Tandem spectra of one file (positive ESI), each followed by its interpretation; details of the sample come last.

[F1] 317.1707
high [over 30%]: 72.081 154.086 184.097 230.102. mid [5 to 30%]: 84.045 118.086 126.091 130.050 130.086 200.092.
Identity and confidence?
Likely formula C14H24N2O6 ([M+H]+, ion C14H25N2O6+). Likely class: Carboxylic acids and derivatives. (p = 0.99). It comes off at 2.0 min.

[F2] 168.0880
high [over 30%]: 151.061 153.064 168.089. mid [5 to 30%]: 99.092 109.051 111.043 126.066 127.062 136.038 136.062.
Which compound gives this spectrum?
The ion is C6H10N5O+. (p = 0.99). It comes off at 2.0 min.

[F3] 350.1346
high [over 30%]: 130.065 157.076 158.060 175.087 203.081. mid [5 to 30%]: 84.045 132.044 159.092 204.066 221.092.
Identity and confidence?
Likely formula C16H19N3O6 ([M+H]+, ion C16H20N3O6+). Likely class: Carboxylic acids and derivatives. (p = 0.98). It comes off at 2.0 min.
Ranked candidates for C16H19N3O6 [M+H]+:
NC(CCC(=O)NC(CC1C(=O)Nc2ccccc21)C(=O)O)C(=O)O (in silico) (0.14)
none of these (0.86)

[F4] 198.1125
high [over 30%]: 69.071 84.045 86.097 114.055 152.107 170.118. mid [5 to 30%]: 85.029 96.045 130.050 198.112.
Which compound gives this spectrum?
The ion is C10H16NO3+. Likely class: Carboxylic acids and derivatives. (p = 1.00). It comes off at 2.1 min.

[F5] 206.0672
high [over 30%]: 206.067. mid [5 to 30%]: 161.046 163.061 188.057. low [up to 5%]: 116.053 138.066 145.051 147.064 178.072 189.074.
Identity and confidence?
Likely formula C8H7N5O2 ([M+H]+, ion C8H8N5O2+). Likely class: Pteridines and derivatives. (p = 0.97). It comes off at 2.2 min.
Ranked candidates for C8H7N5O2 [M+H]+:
6-acetyl-2-amino-3H-pteridin-4-one, CC(=O)c1cnc2nc(N)[nH]c(=O)c2n1 (0.15)
7-acetyl-2-amino-3H-pteridin-4-one, CC(=O)c1cnc2c(=O)[nH]c(N)nc2n1 (0.11)
fpreQ1, NC1=NC(=O)C2=C(CNC=O)C=NC2=N1 (0.11)
none of these (0.63)

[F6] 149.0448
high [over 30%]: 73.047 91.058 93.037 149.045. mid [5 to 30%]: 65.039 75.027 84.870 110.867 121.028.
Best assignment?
Unassigned. It comes off at 2.3 min.

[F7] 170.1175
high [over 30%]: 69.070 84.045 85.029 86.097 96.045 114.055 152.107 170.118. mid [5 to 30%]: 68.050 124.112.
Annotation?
The ion is C9H16NO2+. (p = 0.96). It comes off at 2.3 min.

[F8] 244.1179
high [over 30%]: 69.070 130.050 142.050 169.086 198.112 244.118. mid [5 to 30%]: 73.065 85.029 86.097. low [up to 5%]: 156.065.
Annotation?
The ion is C11H18NO5+. Likely class: Carboxylic acids and derivatives. (p = 1.00). It comes off at 2.3 min.

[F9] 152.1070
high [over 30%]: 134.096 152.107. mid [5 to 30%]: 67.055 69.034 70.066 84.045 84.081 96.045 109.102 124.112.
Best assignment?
The ion is C9H14NO+. (p = 0.99). It comes off at 2.4 min.

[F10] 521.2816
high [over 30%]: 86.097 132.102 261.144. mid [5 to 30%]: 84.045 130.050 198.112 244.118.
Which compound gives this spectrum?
The ion is C22H41N4O10+. Likely class: Carboxylic acids and derivatives. (p = 0.99). It comes off at 2.4 min.

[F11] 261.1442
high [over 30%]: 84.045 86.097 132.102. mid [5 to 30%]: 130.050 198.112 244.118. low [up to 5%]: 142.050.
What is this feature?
The ion is C11H21N2O5+. Likely class: Carboxylic acids and derivatives. (p = 1.00). It comes off at 2.5 min.

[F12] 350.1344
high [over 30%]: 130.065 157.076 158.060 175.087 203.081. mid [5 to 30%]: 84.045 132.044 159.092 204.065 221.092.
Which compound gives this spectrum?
Likely formula C16H19N3O6 ([M+H]+, ion C16H20N3O6+). Likely class: Carboxylic acids and derivatives. (p = 0.98). It comes off at 2.7 min.
Ranked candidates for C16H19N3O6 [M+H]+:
NC(CCC(=O)NC(CC1C(=O)Nc2ccccc21)C(=O)O)C(=O)O (in silico) (0.14)
none of these (0.86)

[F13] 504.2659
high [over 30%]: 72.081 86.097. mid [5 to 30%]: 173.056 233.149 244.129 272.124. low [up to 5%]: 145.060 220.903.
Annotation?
The ion is C21H38N5O9+. (p = 0.99). It comes off at 2.7 min.

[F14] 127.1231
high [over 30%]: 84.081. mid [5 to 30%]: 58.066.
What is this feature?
The ion is C7H15N2+. (p = 1.00). It comes off at 2.7 min.

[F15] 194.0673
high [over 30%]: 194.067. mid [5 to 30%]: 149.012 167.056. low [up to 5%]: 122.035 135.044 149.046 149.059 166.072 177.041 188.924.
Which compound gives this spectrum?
Likely formula C7H7N5O2 ([M+H]+, ion C7H8N5O2+). Likely class: Pteridines and derivatives. (p = 0.94). It comes off at 2.8 min.
Ranked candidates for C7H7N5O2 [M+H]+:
6-(hydroxymethyl)-2-imino-1H-pteridin-4-ol, N=c1nc(O)c2nc(CO)cnc2[nH]1 (0.30)
2-amino-3-methyl-5H-pteridine-4,6-dione, Cn1c(N)nc2ncc(=O)[nH]c2c1=O (0.08)
2-amino-7-methyl-3,5-dihydropteridine-4,6-dione, Cc1nc2[nH]c(=N)nc(O)c2[nH]c1=O (0.05)
2-amino-3-methyl-8H-pteridine-4,7-dione, Cn1c(N)nc2[nH]c(=O)cnc2c1=O (0.03)
none of these (0.54)

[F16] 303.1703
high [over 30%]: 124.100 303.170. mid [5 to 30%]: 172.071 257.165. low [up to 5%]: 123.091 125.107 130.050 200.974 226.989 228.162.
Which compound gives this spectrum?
The ion is C17H23N2O3+. (p = 0.98). It comes off at 2.8 min.

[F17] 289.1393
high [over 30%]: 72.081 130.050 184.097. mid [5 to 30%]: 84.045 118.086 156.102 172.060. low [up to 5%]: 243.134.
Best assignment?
Likely formula C12H20N2O6 ([M+H]+, ion C12H21N2O6+). Likely class: Carboxylic acids and derivatives. (p = 1.00). It comes off at 2.8 min.
Ranked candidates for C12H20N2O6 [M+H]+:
CC(=O)NC(CCC(=O)NC(C(=O)O)C(C)C)C(=O)O (in silico) (0.22)
none of these (0.78)

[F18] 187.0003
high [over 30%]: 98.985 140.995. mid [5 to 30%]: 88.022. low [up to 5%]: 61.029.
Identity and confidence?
[M+H]+, C3H7O7P, O=C(O)C(O)COP(=O)(O)O, 3-phosphoglyceric acid [level 2] The isomer 2-phosphoglyceric acid (O=C(O)C(CO)OP(=O)(O)O) fits about as well. (Organic oxygen compounds / Organooxygen compounds). It comes off at 2.9 min.

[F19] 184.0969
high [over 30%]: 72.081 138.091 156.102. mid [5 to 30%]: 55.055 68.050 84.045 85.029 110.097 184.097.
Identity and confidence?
The ion is C9H14NO3+. Likely class: Carboxylic acids and derivatives. (p = 1.00). It comes off at 2.9 min.

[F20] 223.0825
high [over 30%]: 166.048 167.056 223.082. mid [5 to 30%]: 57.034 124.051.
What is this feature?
The ion is C9H11N4O3+. Likely class: Pteridines and derivatives. (p = 1.00). It comes off at 3.0 min.

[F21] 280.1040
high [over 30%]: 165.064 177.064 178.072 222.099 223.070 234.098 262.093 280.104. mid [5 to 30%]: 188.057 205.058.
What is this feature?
Likely formula C11H13N5O4 ([M+H]+, ion C11H14N5O4+). Likely class: Pteridines and derivatives. (p = 0.95). It comes off at 3.0 min.
Ranked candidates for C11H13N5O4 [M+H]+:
CCC(=O)C1=Nc2c([nH]c(NC(=O)CO)nc2=O)NC1 (in silico) (0.19)
none of these (0.81)

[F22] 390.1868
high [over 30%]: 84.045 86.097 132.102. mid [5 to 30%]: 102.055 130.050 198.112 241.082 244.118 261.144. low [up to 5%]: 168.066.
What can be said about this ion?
Likely formula C16H27N3O8 ([M+H]+, ion C16H28N3O8+). Likely class: Carboxylic acids and derivatives. (p = 1.00). It comes off at 3.1 min.
Ranked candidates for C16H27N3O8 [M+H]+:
CC(C)CC(NC(=O)CCC(NC(=O)CCC(N)C(=O)O)C(=O)O)C(=O)O (in silico) (0.19)
none of these (0.81)

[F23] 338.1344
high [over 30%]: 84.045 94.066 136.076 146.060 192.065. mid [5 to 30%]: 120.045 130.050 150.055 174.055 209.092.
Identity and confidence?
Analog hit: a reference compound | CC(=O)NC(CC(=O)c1ccccc1N)C(=O)O | [M+H]+ | delta +87.0320 | +C3H5NO2. Formula C15H19N3O6, [M+H]+. The link is tentative. It comes off at 3.1 min.

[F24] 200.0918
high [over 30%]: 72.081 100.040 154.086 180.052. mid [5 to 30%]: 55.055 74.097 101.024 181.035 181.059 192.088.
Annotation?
The ion is C9H14NO4+. Likely class: Carboxylic acids and derivatives. (p = 1.00). It comes off at 3.1 min.

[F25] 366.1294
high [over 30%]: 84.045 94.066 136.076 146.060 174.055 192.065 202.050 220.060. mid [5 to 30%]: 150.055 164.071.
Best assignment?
Likely formula C16H19N3O7 ([M+H]+, ion C16H20N3O7+). Likely class: Carboxylic acids and derivatives. (p = 1.00). It comes off at 3.1 min.
Ranked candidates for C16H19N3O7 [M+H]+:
NC(CCC(=O)NC(CC(=O)c1ccccc1NC=O)C(=O)O)C(=O)O (in silico) (0.15)
none of these (0.85)

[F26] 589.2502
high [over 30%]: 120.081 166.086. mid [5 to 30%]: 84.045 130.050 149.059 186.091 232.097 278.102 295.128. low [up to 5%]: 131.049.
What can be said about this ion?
The ion is C28H37N4O10+. Likely class: Carboxylic acids and derivatives. (p = 1.00). It comes off at 3.1 min.
Ranked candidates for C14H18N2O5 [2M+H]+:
Glutamylphenylalanine, NC(CCC(=O)NC(Cc1ccccc1)C(=O)O)C(=O)O (0.30)
none of these (0.70)

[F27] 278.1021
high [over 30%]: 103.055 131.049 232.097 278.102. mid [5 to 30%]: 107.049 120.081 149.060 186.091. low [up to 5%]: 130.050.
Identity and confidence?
Likely formula C14H15NO5 ([M+H]+, ion C14H16NO5+). Likely class: Carboxylic acids and derivatives. (p = 0.86). It comes off at 3.2 min.
Ranked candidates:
O=C(O)C1CCC(=O)N1C(Cc1ccccc1)C(=O)O as [M+H]+ (in silico) (0.17)
2-[[(1R)-1-carboxy-2-phenylethyl]amino]pentanedioic acid, O=C(O)CCC(NC(Cc1ccccc1)C(=O)O)C(=O)O as [M+H-H2O]+ (0.07)
O=C(O)C1CC(=O)N(C(Cc2ccccc2)C(=O)O)C1 as [M+H]+ (0.05)
CC(=CC(=O)O)C(=O)NC(Cc1ccccc1)C(=O)O as [M+H]+ (0.04)
none of these (0.67)

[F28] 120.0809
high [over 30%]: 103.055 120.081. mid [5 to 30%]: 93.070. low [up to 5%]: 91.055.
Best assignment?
The ion is C8H10N+. Possibly formed in the source. (p = 1.00). It comes off at 3.2 min.

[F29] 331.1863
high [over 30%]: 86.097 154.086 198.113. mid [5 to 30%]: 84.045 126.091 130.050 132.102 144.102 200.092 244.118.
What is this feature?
Likely formula C15H26N2O6 ([M+H]+, ion C15H27N2O6+). Likely class: Carboxylic acids and derivatives. (p = 0.97). It comes off at 3.3 min.

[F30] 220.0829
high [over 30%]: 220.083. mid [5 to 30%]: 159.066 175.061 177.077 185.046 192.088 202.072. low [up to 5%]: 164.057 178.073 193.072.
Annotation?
C9H9N5O2, [M+H]+, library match (level 2). SMILES CCC(=O)c1cnc2[nH]c(N)nc(=O)c2n1. It comes off at 3.3 min.

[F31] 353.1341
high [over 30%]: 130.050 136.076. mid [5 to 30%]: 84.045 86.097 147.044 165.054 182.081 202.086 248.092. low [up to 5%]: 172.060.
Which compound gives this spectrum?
Likely formula C16H20N2O7 ([M+H]+, ion C16H21N2O7+). Likely class: Carboxylic acids and derivatives. (p = 0.99). It comes off at 3.4 min.
Ranked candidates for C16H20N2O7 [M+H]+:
CC(=O)NC(CCC(=O)NC(Cc1ccc(O)cc1)C(=O)O)C(=O)O (in silico) (0.21)
none of these (0.79)

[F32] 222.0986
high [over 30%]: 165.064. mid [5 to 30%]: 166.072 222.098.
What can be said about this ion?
Likely formula C9H11N5O2 ([M+H]+, ion C9H12N5O2+). Likely class: Pteridines and derivatives. (p = 0.92). It comes off at 3.4 min.
Ranked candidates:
Isosepiapterin, CCC(=O)C1=Nc2c([nH]c(N)nc2=O)NC1 as [M+H]+ (0.27)
Dihydrobiopterin, CC(O)C(O)C1=Nc2c([nH]c(N)nc2=O)NC1 as [M+H-H2O]+ (0.03)
none of these (0.70)

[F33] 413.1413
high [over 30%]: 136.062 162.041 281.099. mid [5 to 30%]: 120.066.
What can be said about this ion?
N6-Threonylcarbamoyladenosine, CC(O)C(NC(=O)Nc1ncnc2c1ncn2C1OC(CO)C(O)C1O)C(=O)O or a close isomer (C15H20N6O8, [M+H]+). Likely class: Purine nucleosides. (p = 0.94). It comes off at 3.4 min.
Ranked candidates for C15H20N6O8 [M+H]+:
N6-Threonylcarbamoyladenosine, CC(O)C(NC(=O)Nc1ncnc2c1ncn2C1OC(CO)C(O)C1O)C(=O)O (0.38)
none of these (0.62)

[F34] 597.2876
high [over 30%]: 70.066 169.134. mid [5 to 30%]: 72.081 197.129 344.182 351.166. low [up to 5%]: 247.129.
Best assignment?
Likely formula C26H40N6O10 ([M+H]+, ion C26H41N6O10+). Likely class: Polypeptides. (p = 0.95). It comes off at 3.4 min.

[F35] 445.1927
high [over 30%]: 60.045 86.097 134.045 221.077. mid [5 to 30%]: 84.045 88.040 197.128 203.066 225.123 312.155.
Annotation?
Likely formula C18H28N4O9 ([M+H]+, ion C18H29N4O9+). Likely class: Polypeptides. (p = 0.99). It comes off at 3.5 min.
Ranked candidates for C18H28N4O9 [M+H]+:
CC(C)CC(NC(=O)C1CCC(=O)N1)C(=O)NC(CO)C(=O)NC(CC(=O)O)C(=O)O (in silico) (0.17)
CCC(C)C(NC(=O)C1CCC(=O)N1)C(=O)NC(CO)C(=O)NC(CC(=O)O)C(=O)O (in silico) (0.03)
none of these (0.80)

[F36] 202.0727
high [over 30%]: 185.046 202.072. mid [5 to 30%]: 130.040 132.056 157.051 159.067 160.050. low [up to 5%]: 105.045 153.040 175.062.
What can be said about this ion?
The ion is C9H8N5O+. (p = 1.00). It comes off at 3.6 min.

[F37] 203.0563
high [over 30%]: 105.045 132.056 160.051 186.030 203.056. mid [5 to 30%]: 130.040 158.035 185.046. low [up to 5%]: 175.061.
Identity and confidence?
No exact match. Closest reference: 6-propionylpteridine-2,4(1H,3H)-dione, CCC(=O)c1cnc2[nH]c(=O)[nH]c(=O)c2n1 ([M+H]+ 221.0669), shifted by -18.0106 (-H2O). That gives C9H7N4O2+. The scaffold is a hypothesis. It comes off at 3.7 min.

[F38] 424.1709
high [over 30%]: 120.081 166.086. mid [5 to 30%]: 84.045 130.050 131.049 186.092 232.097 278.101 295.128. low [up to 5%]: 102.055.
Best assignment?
Likely formula C19H25N3O8 ([M+H]+, ion C19H26N3O8+). Likely class: Carboxylic acids and derivatives. (p = 1.00). It comes off at 3.7 min.
Ranked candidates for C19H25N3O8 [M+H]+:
NC(CCC(=O)NC(CCC(=O)NC(Cc1ccccc1)C(=O)O)C(=O)O)C(=O)O (in silico) (0.17)
NC(CCC(=O)NC(CCC(=O)O)C(=O)NC(Cc1ccccc1)C(=O)O)C(=O)O (in silico) (0.03)
none of these (0.80)

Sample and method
Organism or sample type: Synechococcus elongatus
MS platform: Q Exactive HF
Preparation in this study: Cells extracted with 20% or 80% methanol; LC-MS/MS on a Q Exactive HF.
Run details: genotype: wild type; extract: 20% methanol; strain: PCC 7942
Data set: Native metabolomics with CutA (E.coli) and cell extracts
Tags: Native metabolomics, CutA
